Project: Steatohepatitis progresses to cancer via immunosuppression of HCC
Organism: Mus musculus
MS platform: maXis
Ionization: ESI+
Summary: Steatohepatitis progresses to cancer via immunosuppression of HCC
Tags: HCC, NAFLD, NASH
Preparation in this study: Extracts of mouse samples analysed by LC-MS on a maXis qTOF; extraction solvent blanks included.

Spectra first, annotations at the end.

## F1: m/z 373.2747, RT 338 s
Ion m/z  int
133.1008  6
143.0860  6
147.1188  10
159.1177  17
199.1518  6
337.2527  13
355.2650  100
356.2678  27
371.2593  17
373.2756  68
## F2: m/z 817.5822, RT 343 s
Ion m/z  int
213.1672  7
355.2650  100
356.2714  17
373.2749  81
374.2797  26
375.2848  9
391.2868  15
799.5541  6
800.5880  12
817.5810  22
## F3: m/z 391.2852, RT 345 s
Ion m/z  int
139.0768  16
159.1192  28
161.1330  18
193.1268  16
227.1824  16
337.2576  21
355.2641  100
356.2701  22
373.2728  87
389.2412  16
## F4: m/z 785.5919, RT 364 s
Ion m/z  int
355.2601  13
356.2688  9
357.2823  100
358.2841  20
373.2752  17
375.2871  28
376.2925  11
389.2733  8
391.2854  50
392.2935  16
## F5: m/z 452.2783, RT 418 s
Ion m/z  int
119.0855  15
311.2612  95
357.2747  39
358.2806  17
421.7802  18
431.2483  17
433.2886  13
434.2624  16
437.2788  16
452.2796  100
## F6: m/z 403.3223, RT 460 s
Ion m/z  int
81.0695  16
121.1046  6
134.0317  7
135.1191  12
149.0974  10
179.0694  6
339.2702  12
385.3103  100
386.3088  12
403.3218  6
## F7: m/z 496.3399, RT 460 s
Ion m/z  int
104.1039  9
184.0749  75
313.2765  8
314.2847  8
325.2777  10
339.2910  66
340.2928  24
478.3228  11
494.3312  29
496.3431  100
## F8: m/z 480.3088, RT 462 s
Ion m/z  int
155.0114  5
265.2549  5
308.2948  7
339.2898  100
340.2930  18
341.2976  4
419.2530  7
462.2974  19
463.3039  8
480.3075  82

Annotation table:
F1 (373.2747): Ion formula C24H37O3+; adduct and structure open. Class: Steroids and steroid derivatives.
Fragment ions: 133.1008 C10H13+; 143.0860 C11H11+; 147.1188 C11H15+; 159.1177 C12H15+; 337.2527 C24H33O+; 355.2650 C24H35O2+; 373.2756 C24H37O3+ precursor
F2 (817.5822): Ion formula probably C48H81O10+.
Fragment ions: 355.2650 C24H35O2+; 373.2749 C24H37O3+; 391.2868 C24H39O4+; 817.5810 C48H81O10+ precursor
F3 (391.2852): Ion formula C24H39O4+; adduct and structure open. Class: Steroids and steroid derivatives.
Fragment ions: 139.0768 C8H11O2+; 159.1192 C12H15+; 161.1330 C12H17+; 227.1824 C17H23+; 337.2576 C24H33O+; 355.2641 C24H35O2+; 373.2728 C24H37O3+
F4 (785.5919): Ion formula C48H81O8+; adduct and structure open. Class: Steroids and steroid derivatives.
Candidates for C24H40O4 [2M+H]+, with the chance of each: Deoxycholic acid, CC(CCC(=O)O)C1CCC2C3CCC4CC(O)CCC4(C)C3CC(O)C12C (0.30); ChenoDeoxyCholic acid, CC(CCC(=O)O)C1CCC2C3C(O)CC4CC(O)CCC4(C)C3CCC12C (0.14); Hyodeoxycholic acid, CC(CCC(=O)O)C1CCC2C3CC(O)C4CC(O)CCC4(C)C3CCC12C (0.10); 1beta,3alpha-Dihydroxy-5beta-cholan-24-oic Acid, CC(CCC(=O)O)C1CCC2C3CCC4CC(O)CC(O)C4(C)C3CCC12C (0.05); CC(CCC(=O)O)C1CCC2C3CCC4CC(O)CCC4(C)C3C(O)CC12C (0.05); other (0.36)
Fragment ions: 355.2601 C24H35O2+; 357.2823 C24H37O2+; 373.2752 C24H37O3+; 375.2871 C24H39O3+; 389.2733 C24H37O4+; 391.2854 C24H39O4+
F5 (452.2783): LPE 16:1, C21H42NO7P, [M+H]+; lysophosphatidylethanolamine by its class-specific fragments.
Fragment ions: 119.0855 C9H11+; 311.2612 C19H35O3+; 452.2796 C21H43NO7P+ precursor
F6 (403.3223): Ion formula C26H43O3+; adduct and structure open.
Fragment ions: 81.0695 C6H9+; 135.1191 C10H15+; 149.0974 C10H13O+; 179.0694 C10H11O3+; 339.2702 C24H35O+; 385.3103 C26H41O2+; 403.3218 C26H43O3+ precursor
F7 (496.3399): Ion formula C24H51NO7P+; adduct and structure open. Class: Glycerophospholipids.
Fragment ions: 313.2765 C19H37O3+; 314.2847 C22H36N+; 339.2910 C21H39O3+; 496.3431 C24H51NO7P+ precursor
F8 (480.3088): LPE 18:1, C23H46NO7P, [M+H]+; lysophosphatidylethanolamine by its class-specific fragments.
Fragment ions: 265.2549 C18H33O+; 308.2948 C20H38NO+; 339.2898 C21H39O3+; 419.2530 C21H40O6P+; 462.2974 C23H45NO6P+; 480.3075 C23H47NO7P+ precursor
